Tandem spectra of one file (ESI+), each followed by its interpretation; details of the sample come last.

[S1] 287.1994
abundant (>25%): 287.200 [C19H27O2+ precursor] | less abundant (5-25%): 95.086 [C7H11+], 105.070 [C8H9+], 107.086 [C8H11+], 119.085 [C9H11+], 131.086 [C10H11+], 133.101 [C10H13+], 145.100 [C11H13+], 159.116 [C12H15+], 227.179 [C17H23+ (loss of C2H4O2)], 241.195 [C18H25+ (loss of CH2O2)], 251.179 [C19H23+ (loss of 2 H2O)], 269.190 [C19H25O+ (loss of H2O)] | low abundance (<5%): 185.132 [C14H17+]
ID: Ion formula C19H27O2+; adduct and structure open. Confidence 1.00. RT 5.8 min.

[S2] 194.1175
abundant (>25%): 135.044 [C8H7O2+ (loss of C3H9N)], 194.118 [C11H16NO2+ precursor] | less abundant (5-25%): 58.066 [C3H8N+], 135.117 [C10H15+ (loss of CHNO2)] | low abundance (<5%): 56.966, 81.070 [C6H9+], 107.086 [C8H11+ (loss of C3H5NO2)], 133.101 [C10H13+ (loss of CH3NO2)], 136.047, 147.117, 160.046, 177.127
ID: Ion formula C11H16NO2+; adduct and structure open. Confidence 1.00. RT 5.2 min.
Structure candidates for C11H16NO2 [M]+, most likely first: (4-carboxyphenyl)methyl-trimethylazanium, C[N+](C)(C)Cc1ccc(C(=O)O)cc1 30%; none of these 70%

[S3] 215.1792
abundant (>25%): 215.179 [C16H23+ precursor] | less abundant (5-25%): 81.070 [C6H9+], 93.070 [C7H9+], 95.086 [C7H11+], 105.070 [C8H9+], 107.086 [C8H11+], 119.086 [C9H11+ (loss of C7H12)], 121.101 [C9H13+ (loss of C7H10)], 133.101 [C10H13+ (loss of C6H10)], 145.101 [C11H13+ (loss of C5H10)], 159.117 [C12H15+ (loss of C4H8)], 173.132 [C13H17+ (loss of C3H6)] | low abundance (<5%): 109.101 [C8H13+], 147.117 [C11H15+ (loss of C5H8)]
ID: Ion formula C16H23+; adduct and structure open. Confidence 1.00. RT 5.7 min.

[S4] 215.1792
abundant (>25%): 215.179 [C16H23+ precursor] | less abundant (5-25%): 81.071 [C6H9+], 95.086 [C7H11+], 105.070 [C8H9+], 107.086 [C8H11+], 119.086 [C9H11+ (loss of C7H12)], 121.101 [C9H13+ (loss of C7H10)], 133.101 [C10H13+ (loss of C6H10)], 145.101 [C11H13+ (loss of C5H10)], 159.117 [C12H15+ (loss of C4H8)], 173.132 [C13H17+ (loss of C3H6)], 187.148 [C14H19+ (loss of C2H4)] | low abundance (<5%): 93.070 [C7H9+], 131.086 [C10H11+ (loss of C6H12)]
ID: Ion formula C16H23+; adduct and structure open. Possibly formed in the source. Confidence 1.00. RT 5.1 min.

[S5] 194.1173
abundant (>25%): 135.044 [C8H7O2+ (loss of C3H9N)], 194.117 [C11H16NO2+ precursor] | less abundant (5-25%): 58.066 [C3H8N+] | low abundance (<5%): 95.049 [C6H7O+ (loss of C5H9NO)], 167.071
ID: Ion formula C11H16NO2+; adduct and structure open. Confidence 0.98. RT 6.4 min.
Structure candidates, most likely first: 1,3-Benzodioxolylbutanamine, CCC(N)Cc1ccc2c(c1)OCO2 as [M+H]+ 10%; 3-methoxy-N-propylbenzamide, CCCNC(=O)c1cccc(OC)c1 as [M+H]+ 4%; trimethyl-(2-oxo-2-phenoxyethyl)azanium, C[N+](C)(C)CC(=O)Oc1ccccc1 as [M]+ 3%; none of these 83%

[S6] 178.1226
abundant (>25%): 119.049 [C8H7O+ (loss of C3H9N)], 178.122 [C11H16NO+ precursor] | less abundant (5-25%): 58.066 [C3H8N+], 81.071 [C6H9+ (loss of C5H7NO)], 91.055 [C7H7+ (loss of C4H9NO)], 107.086 [C8H11+ (loss of C3H5NO)], 121.101 [C9H13+ (loss of C2H3NO)], 155.974 | low abundance (<5%): 56.965, 109.101 [C8H13+ (loss of C3H3NO)], 133.101 [C10H13+ (loss of CH3NO)]
ID: Ion formula C11H16NO+; adduct and structure open. Confidence 1.00. RT 6.3 min.
Structure candidates for C11H16NO [M]+, most likely first: (3-formylphenyl)methyl-trimethylazanium, C[N+](C)(C)Cc1cccc(C=O)c1 34%; (2-formylphenyl)methyl-trimethylazanium, C[N+](C)(C)Cc1ccccc1C=O 27%; trimethyl(phenacyl)azanium, C[N+](C)(C)CC(=O)c1ccccc1 16%; (4-formylphenyl)methyl-trimethylazanium, C[N+](C)(C)Cc1ccc(C=O)cc1 4%; none of these 19%

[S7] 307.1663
abundant (>25%): 138.091 [C8H12NO+], 164.071 [C9H10NO2+] | less abundant (5-25%): 124.076 [C7H10NO+], 126.091 [C7H12NO+], 136.076 [C8H10NO+], 152.070 [C8H10NO2+], 165.074, 182.081 [C9H12NO3+], 289.153 | low abundance (<5%): 81.070 [C6H9+], 170.081 [C8H12NO3+]
ID: Ion formula C16H23N2O4+; adduct and structure open. Confidence 0.99. RT 3.0 min.

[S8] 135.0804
abundant (>25%): 135.080 [C9H11O+ precursor] | less abundant (5-25%): 79.055 [C6H7+ (loss of C3H4O)], 91.055 [C7H7+ (loss of C2H4O)], 105.070 [C8H9+ (loss of CH2O)], 107.086 [C8H11+ (loss of CO)], 109.065 [C7H9O+ (loss of C2H2)] | low abundance (<5%): 67.055 [C5H7+ (loss of C4H4O)], 93.070 [C7H9+ (loss of C2H2O)], 107.049 [C7H7O+ (loss of C2H4)], 108.089, 115.054, 119.061
ID: Ion formula C9H11O+; adduct and structure open. Confidence 1.00. RT 5.5 min.

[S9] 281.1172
abundant (>25%): 133.065 [C9H9O+] | less abundant (5-25%): 107.049 [C7H7O+], 149.060 [C9H9O2+], 245.096 [C18H13O+ (loss of 2 H2O)], 263.106 [C18H15O2+ (loss of H2O)], 281.117 [C18H17O3+ precursor] | low abundance (<5%): 134.068
ID: Ion formula C18H17O3+; adduct and structure open. Confidence 0.98. RT 4.2 min.
Structure candidates for C18H18O4 [M+H-H2O]+, most likely first: Enterolactone, O=C1OCC(Cc2cccc(O)c2)C1Cc1cccc(O)c1 30%; none of these 70%

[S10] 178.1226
abundant (>25%): 119.049 [C8H7O+ (loss of C3H9N)], 178.122 [C11H16NO+ precursor] | less abundant (5-25%): 53.958, 56.966, 58.066 [C3H8N+], 91.055 [C7H7+ (loss of C4H9NO)], 144.077, 172.953
ID: Ion formula C11H16NO+; adduct and structure open. Confidence 1.00. RT 1.6 min.
Structure candidates for C11H16NO [M]+, most likely first: (3-formylphenyl)methyl-trimethylazanium, C[N+](C)(C)Cc1cccc(C=O)c1 34%; (2-formylphenyl)methyl-trimethylazanium, C[N+](C)(C)Cc1ccccc1C=O 27%; trimethyl(phenacyl)azanium, C[N+](C)(C)CC(=O)c1ccccc1 16%; (4-formylphenyl)methyl-trimethylazanium, C[N+](C)(C)Cc1ccc(C=O)cc1 4%; none of these 19%

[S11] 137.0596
abundant (>25%): 137.060 [C8H9O2+ precursor] | less abundant (5-25%): 79.055 [C6H7+ (loss of C2H2O2)], 81.070 [C6H9+ (loss of C2O2)], 109.065 [C7H9O+ (loss of CO)] | low abundance (<5%): 55.935, 67.055 [C5H7+ (loss of C3H2O2)], 69.034 [C4H5O+ (loss of C4H4O)], 91.055 [C7H7+ (loss of CH2O2)], 94.042, 95.050 [C6H7O+ (loss of C2H2O)], 95.086, 109.101, 122.036 [C7H6O2+•], 128.951
ID: Ion formula C8H9O2+; adduct and structure open. Confidence 1.00. RT 3.9 min.
Structure candidates for C8H8O2 [M+H]+, most likely first: 2,5-Dimethyl-1,4-benzoquinone, CC1=CC(=O)C(C)=CC1=O 8%; Phenylacetic acid, O=C(O)Cc1ccccc1 5%; none of these 87%

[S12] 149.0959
abundant (>25%): 93.070 [C7H9+ (loss of C3H4O)], 149.096 [C10H13O+ precursor] | less abundant (5-25%): 79.055 [C6H7+ (loss of C4H6O)], 81.070 [C6H9+ (loss of C4H4O)], 105.070 [C8H9+ (loss of C2H4O)], 107.086 [C8H11+ (loss of C2H2O)], 121.028, 121.101 [C9H13+ (loss of CO)], 140.951, 144.983 | low abundance (<5%): 67.055 [C5H7+ (loss of C5H6O)], 67.936, 91.055 [C7H7+ (loss of C3H6O)], 126.972
ID: Ion formula C10H13O+; adduct and structure open. Confidence 1.00. RT 6.6 min.

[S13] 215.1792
abundant (>25%): 215.179 [C16H23+ precursor] | less abundant (5-25%): 93.070 [C7H9+], 95.086 [C7H11+], 105.070 [C8H9+], 107.086 [C8H11+], 109.101 [C8H13+], 119.086 [C9H11+ (loss of C7H12)], 121.101 [C9H13+ (loss of C7H10)], 133.101 [C10H13+ (loss of C6H10)], 145.101 [C11H13+ (loss of C5H10)], 159.117 [C12H15+ (loss of C4H8)], 173.132 [C13H17+ (loss of C3H6)], 187.148 [C14H19+ (loss of C2H4)] | low abundance (<5%): 157.026
ID: Ion formula C16H23+; adduct and structure open. Confidence 1.00. RT 6.7 min.

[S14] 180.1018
abundant (>25%): 180.102 [C10H14NO2+ precursor] | less abundant (5-25%): 120.081 [C8H10N+ (loss of C2H4O2)], 121.089 [C8H11N+•], 138.091 [C8H12NO+ (loss of C2H2O)], 162.091 [C10H12NO+ (loss of H2O)] | low abundance (<5%): 56.966, 110.097 [C7H12N+ (loss of C3H2O2)], 119.086 [C9H11+ (loss of CH3NO2)], 121.101 [C9H13+ (loss of CHNO2)], 133.102, 134.097 [C9H12N+ (loss of CH2O2)], 135.080 [C9H11O+ (loss of CH3NO)], 136.112 [C9H14N+ (loss of CO2)], 137.060 [C8H9O2+ (loss of C2H5N)]
ID: Ion formula C10H14NO2+; adduct and structure open. Confidence 0.99. RT 4.2 min.

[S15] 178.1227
abundant (>25%): 119.049 [C8H7O+ (loss of C3H9N)], 178.123 [C11H16NO+ precursor] | less abundant (5-25%): 58.066 [C3H8N+], 91.055 [C7H7+ (loss of C4H9NO)], 119.085 [C9H11+ (loss of C2H5NO)], 144.823, 154.164 | low abundance (<5%): 81.914
ID: Ion formula C11H16NO+; adduct and structure open. Confidence 1.00. RT 2.1 min.
Structure candidates for C11H16NO [M]+, most likely first: (3-formylphenyl)methyl-trimethylazanium, C[N+](C)(C)Cc1cccc(C=O)c1 34%; (2-formylphenyl)methyl-trimethylazanium, C[N+](C)(C)Cc1ccccc1C=O 27%; trimethyl(phenacyl)azanium, C[N+](C)(C)CC(=O)c1ccccc1 16%; (4-formylphenyl)methyl-trimethylazanium, C[N+](C)(C)Cc1ccc(C=O)cc1 4%; none of these 19%

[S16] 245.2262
abundant (>25%): 133.101 [C10H13+], 147.117 [C11H15+ (loss of C7H14)], 161.132 [C12H17+ (loss of C6H12)], 245.226 [C18H29+ precursor] | less abundant (5-25%): 67.055 [C5H7+], 81.071 [C6H9+], 93.070 [C7H9+], 95.086 [C7H11+], 107.086 [C8H11+], 119.086 [C9H11+], 121.101 [C9H13+], 135.117 [C10H15+], 163.148 [C12H19+ (loss of C6H10)], 175.148 [C13H19+ (loss of C5H10)]
ID: Ion formula C18H29+; adduct and structure open. Confidence 1.00. RT 7.5 min.

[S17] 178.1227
abundant (>25%): 119.049 [C8H7O+ (loss of C3H9N)], 178.122 [C11H16NO+ precursor] | less abundant (5-25%): 58.066 [C3H8N+], 72.937, 88.022, 91.055 [C7H7+ (loss of C4H9NO)], 113.964, 128.951, 131.974, 146.962, 155.975 | low abundance (<5%): 81.070 [C6H9+ (loss of C5H7NO)], 107.087, 124.856
ID: Ion formula C11H16NO+; adduct and structure open. Confidence 1.00. RT 7.4 min.
Structure candidates for C11H16NO [M]+, most likely first: (2-formylphenyl)methyl-trimethylazanium, C[N+](C)(C)Cc1ccccc1C=O 28%; trimethyl(phenacyl)azanium, C[N+](C)(C)CC(=O)c1ccccc1 17%; (3-formylphenyl)methyl-trimethylazanium, C[N+](C)(C)Cc1cccc(C=O)c1 11%; (4-formylphenyl)methyl-trimethylazanium, C[N+](C)(C)Cc1ccc(C=O)cc1 7%; none of these 37%

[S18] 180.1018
abundant (>25%): 180.102 [C10H14NO2+ precursor] | less abundant (5-25%): 56.966, 120.081 [C8H10N+ (loss of C2H4O2)], 121.089 [C8H11N+•], 138.091 [C8H12NO+ (loss of C2H2O)], 162.091 [C10H12NO+ (loss of H2O)] | low abundance (<5%): 116.972, 119.050 [C8H7O+ (loss of C2H7NO)], 121.101 [C9H13+ (loss of CHNO2)], 133.101, 134.096 [C9H12N+ (loss of CH2O2)], 136.112 [C9H14N+ (loss of CO2)], 137.060 [C8H9O2+ (loss of C2H5N)], 140.068
ID: Ion formula C10H14NO2+; adduct and structure open. Confidence 0.99. RT 4.8 min.

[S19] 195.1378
abundant (>25%): 81.070 [C6H9+], 93.070 [C7H9+], 113.964, 121.102 [C9H13+ (loss of C3H6O2)], 135.044, 135.117 [C10H15+ (loss of C2H4O2)], 177.127 [C12H17O+ (loss of H2O)] | less abundant (5-25%): 58.066, 95.050 [C6H7O+], 95.086 [C7H11+], 107.086 [C8H11+ (loss of C4H8O2)], 131.974, 159.117 [C12H15+ (loss of 2 H2O)], 195.138 [C12H19O2+ precursor]
ID: Likely formula C12H18O2 ([M+H]+, ion C12H19O2+). Confidence 0.93. RT 6.7 min.

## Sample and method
Organism or sample type: Rattus norvegicus
Acquired on: Q Exactive
Preparation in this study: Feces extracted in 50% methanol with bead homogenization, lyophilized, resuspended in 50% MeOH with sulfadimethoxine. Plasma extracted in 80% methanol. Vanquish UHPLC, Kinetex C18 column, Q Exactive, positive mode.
Extract: methanol-water methanol-water (1:1)
Time: time point 2
Latitude and longitude as deposited: 42.06 N, 87.67 W
Method: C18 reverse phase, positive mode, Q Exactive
Treatment: prebiotic diet (GOS and polydextrose)
Material: feces
Strain: Sprague Dawley
Study: ONR Primary - Stool and Plasma
